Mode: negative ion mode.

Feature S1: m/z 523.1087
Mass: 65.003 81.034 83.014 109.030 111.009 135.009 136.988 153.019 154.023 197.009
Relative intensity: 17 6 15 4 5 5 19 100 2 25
label: [C4HO-] [C5H5O-] [C4H3O2-] - [C5H3O3-] - - [C7H5O4-] - [C8H5O6-]
Assignment: Ion formula probably C23H23O14-. (p = 0.77). CE 27.5.

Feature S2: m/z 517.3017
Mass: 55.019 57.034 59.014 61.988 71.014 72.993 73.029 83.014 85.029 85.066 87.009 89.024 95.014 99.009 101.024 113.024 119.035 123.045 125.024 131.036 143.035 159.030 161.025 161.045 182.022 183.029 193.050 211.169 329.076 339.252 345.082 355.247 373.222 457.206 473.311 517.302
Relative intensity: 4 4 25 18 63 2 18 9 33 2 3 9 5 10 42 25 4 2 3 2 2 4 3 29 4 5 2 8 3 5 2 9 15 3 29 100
label: [C3H3O-] [C3H5O-] [C2H3O2-] - [C3H3O2-] [C2HO3-] [C3H5O2-] [C4H3O2-] [C4H5O2-] - [C3H3O3-] [C3H5O3-] [C5H3O2-] [C4H3O3-] [C4H5O3-] [C5H5O3-] [C4H7O4-] - [C6H5O3-] [C5H7O4-] [C6H7O4-] [C6H7O5-] - [C6H9O5-] - - - - - - - - - - - [C26H45O10- (precursor)]
Assignment: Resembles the [M-H]- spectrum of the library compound (C=C1C(OC2OC(CO)C(O)C(O)C2O)CC2C(C)(C)C(O)CCC2(C)C1CCC(C)=CCO, m/z 483.2963); the precursor differs by +H2O2. So [M-H]- of C26H46O10. The formula is firmer than the structure. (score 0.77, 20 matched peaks). CE 27.5.

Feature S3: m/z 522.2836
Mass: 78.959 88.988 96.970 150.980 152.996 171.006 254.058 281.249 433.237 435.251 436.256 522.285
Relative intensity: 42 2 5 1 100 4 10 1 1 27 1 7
label: [O3P-] - [H2O4P-] - [C3H6O5P-] [C3H8O6P-] - - - [C21H40O7P- loss of C3H5NO2] - [C24H45NO9P- (precursor)]
Assignment: C24H46NO9P, seen as [M-H]-: LPS 18:1. (lysophosphatidylserine). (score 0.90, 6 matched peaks). CE 27.5.

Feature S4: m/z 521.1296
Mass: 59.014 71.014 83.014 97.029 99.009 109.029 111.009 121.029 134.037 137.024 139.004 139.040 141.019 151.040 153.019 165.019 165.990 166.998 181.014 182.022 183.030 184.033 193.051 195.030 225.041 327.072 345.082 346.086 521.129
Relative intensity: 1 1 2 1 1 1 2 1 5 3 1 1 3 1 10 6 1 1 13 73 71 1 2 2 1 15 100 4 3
label: - - - - - - - - - - - - - - [C7H5O4-] [C8H5O4-] - - [C8H5O5-] [C8H6O5-•] [C8H7O5-] - - - - [C14H15O9-] [C14H17O10-] - [C24H25O13- (precursor)]
Assignment: C24H25O13-; most likely C24H26O13 as [M-H]-. No structure assigned. Likely class: Organooxygen compounds. (p = 1.00). CE 27.5.

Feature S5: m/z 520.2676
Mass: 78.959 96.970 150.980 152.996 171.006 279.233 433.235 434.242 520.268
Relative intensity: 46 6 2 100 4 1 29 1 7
label: [O3P-] [H2O4P-] - [C3H6O5P-] [C3H8O6P-] - [C21H38O7P- loss of C3H5NO2] - [C24H43NO9P- (precursor)]
Assignment: C24H43NO9P-; most likely C24H44NO9P as [M-H]-. No structure assigned. Likely class: Glycerophospholipids. (p = 1.00). CE 27.5.

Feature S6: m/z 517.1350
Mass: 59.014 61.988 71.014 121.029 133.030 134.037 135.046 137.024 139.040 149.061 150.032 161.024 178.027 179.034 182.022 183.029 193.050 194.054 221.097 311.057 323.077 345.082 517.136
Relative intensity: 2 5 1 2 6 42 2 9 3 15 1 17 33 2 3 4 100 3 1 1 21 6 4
label: - - - - [C8H5O2-] [C8H6O2-•] - [C7H5O3-] - [C9H9O2-] - [C9H5O3-] [C9H6O4-•] - - [C8H7O5-] [C10H9O4-] - - - [C15H15O8-] [C14H17O10-] [C25H25O12- (precursor)]
Assignment: Composition C25H25O12-; not identified further. (p = 1.00). CE 27.5.

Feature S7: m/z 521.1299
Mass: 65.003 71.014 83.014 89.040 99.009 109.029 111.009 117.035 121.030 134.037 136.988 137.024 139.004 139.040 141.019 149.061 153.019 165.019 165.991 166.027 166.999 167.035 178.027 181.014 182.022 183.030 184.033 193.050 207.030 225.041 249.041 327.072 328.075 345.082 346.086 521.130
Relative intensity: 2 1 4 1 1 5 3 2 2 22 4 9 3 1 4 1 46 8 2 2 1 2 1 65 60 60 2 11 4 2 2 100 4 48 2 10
label: - - [C4H3O2-] - - [C6H5O2-] - - - [C8H6O2-•] - [C7H5O3-] - - - - [C7H5O4-] [C8H5O4-] - - - - - [C8H5O5-] [C8H6O5-•] [C8H7O5-] - [C10H9O4-] - - - [C14H15O9-] - [C14H17O10-] - [C24H25O13- (precursor)]
Assignment: C24H25O13-; most likely C24H26O13 as [M-H]-. No structure assigned. Likely class: Organooxygen compounds. (p = 0.98). CE 27.5.

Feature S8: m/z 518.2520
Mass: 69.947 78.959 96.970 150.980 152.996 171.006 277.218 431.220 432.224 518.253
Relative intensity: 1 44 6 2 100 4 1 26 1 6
label: - [O3P-] [H2O4P-] - [C3H6O5P-] [C3H8O6P-] - [C21H36O7P- loss of C3H5NO2] - [C24H41NO9P- (precursor)]
Assignment: [M-H]- of LPS 18:3, C24H42NO9P. (p = 0.94). CE 27.5.

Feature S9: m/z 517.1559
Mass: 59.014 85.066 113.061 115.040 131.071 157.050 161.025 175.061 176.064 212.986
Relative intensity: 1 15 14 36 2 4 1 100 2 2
label: - [C5H9O-] [C6H9O2-] [C5H7O3-] - - - [C7H11O5-] - -
Assignment: Ion formula probably C22H29O14-. (p = 0.71). CE 27.5.

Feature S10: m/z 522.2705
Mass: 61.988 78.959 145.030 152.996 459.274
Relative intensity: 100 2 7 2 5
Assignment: Unknown. CE 27.5.

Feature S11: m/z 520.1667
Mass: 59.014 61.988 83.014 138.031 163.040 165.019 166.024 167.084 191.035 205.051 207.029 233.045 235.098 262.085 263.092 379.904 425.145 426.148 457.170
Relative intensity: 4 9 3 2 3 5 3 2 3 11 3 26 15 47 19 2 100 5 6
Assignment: Not annotated. CE 27.5.

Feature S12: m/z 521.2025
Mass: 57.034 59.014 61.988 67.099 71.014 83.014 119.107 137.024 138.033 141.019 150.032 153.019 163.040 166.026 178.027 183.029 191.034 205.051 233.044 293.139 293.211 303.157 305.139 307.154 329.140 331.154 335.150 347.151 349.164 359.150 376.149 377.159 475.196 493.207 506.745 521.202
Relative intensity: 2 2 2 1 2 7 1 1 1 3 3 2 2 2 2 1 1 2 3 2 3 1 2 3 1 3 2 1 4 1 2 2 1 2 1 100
label: [C3H5O-] [C2H3O2-] - - [C3H3O2-] [C4H3O2-] [C6H15O2-] [C7H5O3-] [C7H6O3-•] [C6H5O4-] [C8H6O3-•] [C7H5O4-] [C9H7O3-] - [C9H6O4-•] [C8H7O5-] - [C11H9O4-] - [C16H21O5-] - - [C17H21O5-] - [C19H21O5-] - [C18H23O6-] [C19H23O6-] - [C20H23O6-] - - - - - [C26H33O11- (precursor)]
Assignment: Composition C26H33O11-; not identified further. (p = 0.99). CE 27.5.

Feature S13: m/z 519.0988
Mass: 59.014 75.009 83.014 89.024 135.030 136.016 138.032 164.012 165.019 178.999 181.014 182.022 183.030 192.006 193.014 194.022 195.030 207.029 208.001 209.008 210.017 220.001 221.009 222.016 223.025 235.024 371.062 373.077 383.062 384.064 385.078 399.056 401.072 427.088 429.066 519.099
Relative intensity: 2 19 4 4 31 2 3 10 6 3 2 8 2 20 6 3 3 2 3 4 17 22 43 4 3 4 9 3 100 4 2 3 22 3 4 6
label: - [C2H3O3-] - - - - - [C3H3FN3O4-] - - - - - - - - - - - - - - - - - - - - - - - - - - - [C23H13F2N8O5- (precursor)]
Assignment: Formula C23H14F2N8O5 ([M-H]-), rings plus double bonds: 20. No structure assigned. CE 27.5.

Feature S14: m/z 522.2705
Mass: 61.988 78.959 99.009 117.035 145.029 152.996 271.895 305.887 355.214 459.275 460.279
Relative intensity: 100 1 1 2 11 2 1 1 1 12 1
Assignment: Unassigned. CE 27.5.

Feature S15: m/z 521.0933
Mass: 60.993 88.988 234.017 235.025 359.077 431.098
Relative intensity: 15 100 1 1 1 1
label: [CHO3-] [C2HO4-] - - - -
Assignment: Ion formula probably C23H21O14-. (p = 0.52). CE 27.5.

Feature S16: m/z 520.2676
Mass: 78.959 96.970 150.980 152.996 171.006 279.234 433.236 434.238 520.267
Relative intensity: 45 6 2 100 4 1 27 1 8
label: [O3P-] [H2O4P-] - [C3H6O5P-] - - [C21H38O7P- loss of C3H5NO2] - [C24H43NO9P- (precursor)]
Assignment: C24H43NO9P-; most likely C24H44NO9P as [M-H]-. No structure assigned. Likely class: Glycerophospholipids. (p = 1.00). CE 27.5.

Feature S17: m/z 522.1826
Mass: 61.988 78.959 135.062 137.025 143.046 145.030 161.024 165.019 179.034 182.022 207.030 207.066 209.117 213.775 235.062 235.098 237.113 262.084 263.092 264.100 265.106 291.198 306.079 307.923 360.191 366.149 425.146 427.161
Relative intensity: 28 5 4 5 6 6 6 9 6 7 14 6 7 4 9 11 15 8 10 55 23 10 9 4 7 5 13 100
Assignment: Not annotated. CE 27.5.

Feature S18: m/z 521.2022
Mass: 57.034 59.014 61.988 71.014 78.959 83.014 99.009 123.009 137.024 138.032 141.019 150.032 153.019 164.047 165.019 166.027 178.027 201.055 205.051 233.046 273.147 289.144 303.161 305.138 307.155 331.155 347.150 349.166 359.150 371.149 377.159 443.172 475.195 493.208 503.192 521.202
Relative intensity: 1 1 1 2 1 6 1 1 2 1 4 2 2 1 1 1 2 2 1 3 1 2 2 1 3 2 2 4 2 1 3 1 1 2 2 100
label: [C3H5O-] [C2H3O2-] - [C3H3O2-] - [C4H3O2-] [C4H3O3-] - [C7H5O3-] [C7H6O3-•] [C6H5O4-] [C8H6O3-•] [C7H5O4-] - [C8H5O4-] [C8H6O4-•] [C9H6O4-•] [C12H9O3-] [C11H9O4-] [C12H9O5-] - [C17H21O4-] [C18H23O4-] - [C17H23O5-] [C19H23O5-] [C19H23O6-] [C19H25O6-] [C20H23O6-] [C21H23O6-] - [C24H27O8- loss of C2H6O3] - [C25H33O10- loss of CO] [C26H31O10- loss of H2O] [C26H33O11- (precursor)]
Assignment: Composition C26H33O11-; not identified further. (p = 0.99). CE 27.5.

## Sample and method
Source given for the study: Pleuropterus multiflorus
MS platform: Q Exactive
Title: Reference metabolome of Pleuropterus multiflorus, several tissues, redundant spectra removed
